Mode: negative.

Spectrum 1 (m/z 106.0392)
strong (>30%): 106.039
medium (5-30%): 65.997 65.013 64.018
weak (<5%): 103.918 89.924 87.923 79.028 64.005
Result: No annotation. tR 541 s. Energy setting: 30.

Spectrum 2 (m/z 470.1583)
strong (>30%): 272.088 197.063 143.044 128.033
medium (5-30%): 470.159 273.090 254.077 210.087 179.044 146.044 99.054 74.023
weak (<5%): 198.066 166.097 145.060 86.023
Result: Composition C20H28N3O8S-; not identified further. Likely class: Carboxylic acids and derivatives. tR 545 s. Energy setting: 30.
Fragment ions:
- 143.044: C5H7N2O3-
- 146.044: C5H8NO4-
- 179.044: C8H7N2O3-
- 197.063: C10H13O2S-
- 210.087: C9H12N3O3-
- 254.077: C10H12N3O5-
- 272.088: C10H14N3O6-
- 470.159: precursor

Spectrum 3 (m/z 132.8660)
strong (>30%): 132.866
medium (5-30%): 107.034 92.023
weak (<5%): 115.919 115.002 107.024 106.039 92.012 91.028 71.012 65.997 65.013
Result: No confident match or formula. tR 545 s. Energy setting: 30.

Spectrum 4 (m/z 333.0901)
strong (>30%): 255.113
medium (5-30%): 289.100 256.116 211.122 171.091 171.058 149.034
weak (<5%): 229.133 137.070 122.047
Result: Ion C16H17N2O4S-, likely [M-H]- of C16H18N2O4S; structure open. tR 573 s. Energy setting: 30.
Fragment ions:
- 137.070: C7H9N2O-
- 149.034: C7H5N2O2-
- 171.058: C7H11N2OS-
- 211.122: C14H15N2-
- 255.113: C15H15N2O2-
- 289.100: C15H17N2O2S-
Ranked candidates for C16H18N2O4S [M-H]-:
- benzylpenicillenic acid, CC(C)(S)C(NC=C1N=C(Cc2ccccc2)OC1=O)C(=O)O, p=0.35
- Penicillin G, CC1(C)SC2C(NC(=O)Cc3ccccc3)C(=O)N2C1C(=O)O, p=0.19
- benzylpenillic acid, CC1(C)SC2C(C(=O)O)N=C(Cc3ccccc3)N2C1C(=O)O, p=0.06
- CC1(C)SC(C2N=C(Cc3ccccc3)OC2=O)NC1C(=O)O, p=0.04
- none of these, p=0.36

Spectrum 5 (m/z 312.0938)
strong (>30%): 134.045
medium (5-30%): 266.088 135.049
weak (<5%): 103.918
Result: Composition C11H14N5O6-; not identified further. Likely class: Purine nucleosides. tR 580 s. Energy setting: 30.
Fragment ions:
- 134.045: C4H8NO4-
- 266.088: C10H12N5O4-

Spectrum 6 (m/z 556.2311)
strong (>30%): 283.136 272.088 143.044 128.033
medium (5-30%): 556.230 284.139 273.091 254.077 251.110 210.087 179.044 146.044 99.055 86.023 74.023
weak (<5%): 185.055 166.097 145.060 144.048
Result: Composition C25H38N3O9S-; not identified further. Likely class: Carboxylic acids and derivatives. tR 593 s. Energy setting: 30.
Fragment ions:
- 143.044: C5H7N2O3-
- 179.044: C8H7N2O3-
- 210.087: C9H12N3O3-
- 251.110: C14H19O2S-
- 254.077: C10H12N3O5-
- 272.088: C10H14N3O6-
- 283.136: C15H23O3S-
- 556.230: precursor

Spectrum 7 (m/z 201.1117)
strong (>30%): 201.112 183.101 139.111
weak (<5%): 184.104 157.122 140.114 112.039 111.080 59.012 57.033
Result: Neutral formula C10H18O4 ([M-H]-); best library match Sebacic acid, SMILES O=C(O)CCCCCCCCC(=O)O. Shorthand FA 10:1;O2. Class: Fatty Acyls. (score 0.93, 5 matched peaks). tR 595 s. Energy setting: 30.
Fragment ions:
- 139.111: C9H15O-
- 157.122: C9H17O2-
- 183.101: C10H15O3-
- 201.112: precursor

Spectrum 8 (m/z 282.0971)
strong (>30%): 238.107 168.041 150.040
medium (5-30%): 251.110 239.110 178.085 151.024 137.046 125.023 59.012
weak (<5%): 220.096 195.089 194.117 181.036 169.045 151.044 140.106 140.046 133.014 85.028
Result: Composition C13H16NO6-; not identified further. tR 596 s. Energy setting: 30.
Fragment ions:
- 150.040: C4H8NO5-
- 151.024: C4H7O6-
- 168.041: C8H8O4-•
- 178.085: C10H12NO2-
- 194.117: C11H16NO2-
- 238.107: C12H16NO4-

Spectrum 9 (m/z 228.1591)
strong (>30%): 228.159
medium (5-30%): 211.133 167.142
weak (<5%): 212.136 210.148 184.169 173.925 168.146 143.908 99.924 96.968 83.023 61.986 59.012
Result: Ion C12H22NO3-, likely [M-H]- of C12H23NO3; structure open. Likely class: Fatty Acyls. tR 600 s. Energy setting: 30.
Fragment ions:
- 167.142: C11H19O-
- 184.169: C11H22NO-
- 210.148: C12H20NO2-
- 211.133: C12H19O3-
- 228.159: precursor
Ranked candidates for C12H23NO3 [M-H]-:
- 12-amino-12-oxododecanoic acid, NC(=O)CCCCCCCCCCC(=O)O (in silico), p=0.12
- none of these, p=0.88

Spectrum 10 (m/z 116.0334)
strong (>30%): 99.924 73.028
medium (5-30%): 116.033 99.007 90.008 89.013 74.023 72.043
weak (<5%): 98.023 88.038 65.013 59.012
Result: Unknown. tR 605 s. Energy setting: 30.

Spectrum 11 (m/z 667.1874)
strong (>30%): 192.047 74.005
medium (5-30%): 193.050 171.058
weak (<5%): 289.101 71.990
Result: Composition C32H35N4O8S2-; not identified further. Likely class: Peptidomimetics. tR 622 s. Energy setting: 30.
Fragment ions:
- 171.058: C7H11N2OS-
- 192.047: C10H10NOS-
Ranked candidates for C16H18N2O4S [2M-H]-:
- Penicillin G, CC1(C)SC2C(NC(=O)Cc3ccccc3)C(=O)N2C1C(=O)O, p=0.30
- benzylpenillic acid, CC1(C)SC2C(C(=O)O)N=C(Cc3ccccc3)N2C1C(=O)O, p=0.03
- none of these, p=0.67

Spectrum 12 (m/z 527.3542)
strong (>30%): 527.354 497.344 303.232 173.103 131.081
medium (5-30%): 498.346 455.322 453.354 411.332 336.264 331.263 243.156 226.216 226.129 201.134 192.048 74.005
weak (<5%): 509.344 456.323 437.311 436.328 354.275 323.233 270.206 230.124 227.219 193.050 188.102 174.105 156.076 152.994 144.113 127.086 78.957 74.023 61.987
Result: Ion C25H47N6O6-, likely [M-H]- of C25H48N6O6; structure open. tR 623 s. Energy setting: 30.
Fragment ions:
- 144.113: C6H14N3O-
- 173.103: C6H13N4O2-
- 201.134: C8H17N4O2-
- 226.129: C9H16N5O2-
- 226.216: C14H28NO-
- 230.124: C8H16N5O3-
- 243.156: C9H19N6O2-
- 303.232: C20H31O2-
- 336.264: C19H34N3O2-
- 411.332: C22H43N4O3-
- 437.311: C23H41N4O4-
- 453.354: C23H45N6O3-
- 497.344: C24H45N6O5-
- 527.354: precursor
Ranked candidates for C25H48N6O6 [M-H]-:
- CCCCCCCCCCCCCC(=O)NC(CO)C(=O)NCC(=O)NC(CCCNC(=N)N)C(=O)O (in silico), p=0.08
- CCCCCCCCCCCCCC(=O)NCC(=O)NC(CO)C(=O)NC(CCCNC(=N)N)C(=O)O (in silico), p=0.08
- none of these, p=0.84

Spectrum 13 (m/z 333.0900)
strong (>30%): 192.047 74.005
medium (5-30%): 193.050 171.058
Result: [M-H]- of Penicillin G (C16H18N2O4S); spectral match. C12SC(C)(C)C(C(=O)O)N1C(=O)C2NC(=O)Cc1ccccc1. (Organic acids and derivatives / Carboxylic acids and derivatives). tR 625 s. Energy setting: 30.
Fragment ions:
- 171.058: C7H11N2OS-
- 192.047: C10H10NOS-

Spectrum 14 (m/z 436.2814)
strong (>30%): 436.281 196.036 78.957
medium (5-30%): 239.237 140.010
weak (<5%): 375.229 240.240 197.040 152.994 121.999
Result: Composition C21H43NO6P-; not identified further. Likely class: Glycerophospholipids. tR 627 s. Energy setting: 30.
Fragment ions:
- 140.010: C2H7NO4P-
- 152.994: C3H6O5P-
- 196.036: C5H11NO5P-
- 239.237: C16H31O-
- 436.281: precursor

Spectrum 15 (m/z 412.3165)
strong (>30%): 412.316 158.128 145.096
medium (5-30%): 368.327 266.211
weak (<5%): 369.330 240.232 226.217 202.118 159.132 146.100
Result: Ion C22H42N3O4-, likely [M-H]- of C22H43N3O4; structure open. Likely class: Carboxylic acids and derivatives. tR 627 s. Energy setting: 30.
Fragment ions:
- 145.096: C6H13N2O2-
- 158.128: C7H16N3O-
- 202.118: C8H16N3O3-
- 266.211: C16H28NO2-
- 368.327: C21H42N3O2-
- 412.316: precursor
Ranked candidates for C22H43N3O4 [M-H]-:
- CCCCCCCCCCCCCC(=O)NCC(=O)NC(CCCCN)C(=O)O (in silico), p=0.17
- CC(C)CCCCCCCCCCC(=O)NCC(=O)NC(CCCCN)C(=O)O (in silico), p=0.03
- none of these, p=0.80

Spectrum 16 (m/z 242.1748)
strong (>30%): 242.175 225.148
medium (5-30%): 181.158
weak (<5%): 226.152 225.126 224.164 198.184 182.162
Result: Ion C13H24NO3-, likely [M-H]- of C13H25NO3; structure open. Likely class: Fatty Acyls. tR 627 s. Energy setting: 30.
Fragment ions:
- 181.158: C12H21O-
- 224.164: C13H22NO2-
- 225.148: C13H21O3-
- 242.175: precursor
Ranked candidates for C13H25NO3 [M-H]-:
- 13-amino-13-oxotridecanoic acid, NC(=O)CCCCCCCCCCCC(=O)O (in silico), p=0.17
- none of these, p=0.83

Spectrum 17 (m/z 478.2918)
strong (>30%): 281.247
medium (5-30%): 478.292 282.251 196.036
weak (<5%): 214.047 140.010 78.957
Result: Fragments are those of a lysophosphatidylethanolamine. Mass fits LPE 18:1, C23H46NO7P, as [M-H]-. The chain is known only by its carbons and double bonds. tR 629 s. Energy setting: 30.
Fragment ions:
- 196.036: C5H11NO5P-
- 281.247: C18H33O2-
- 478.292: precursor

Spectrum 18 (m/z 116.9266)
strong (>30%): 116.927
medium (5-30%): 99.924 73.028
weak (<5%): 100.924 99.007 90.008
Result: Unassigned. tR 638 s. Energy setting: 30.

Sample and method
Species: Homo sapiens
Strain: RKO
Treatment: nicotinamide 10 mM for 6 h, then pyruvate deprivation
Genotype: SIRT3 knockdown (shSIRT3)
Method: negative mode, HSS T3 reversed phase
Time: 72 h pyruvate deprivation
Material: colorectal cancer cells
Data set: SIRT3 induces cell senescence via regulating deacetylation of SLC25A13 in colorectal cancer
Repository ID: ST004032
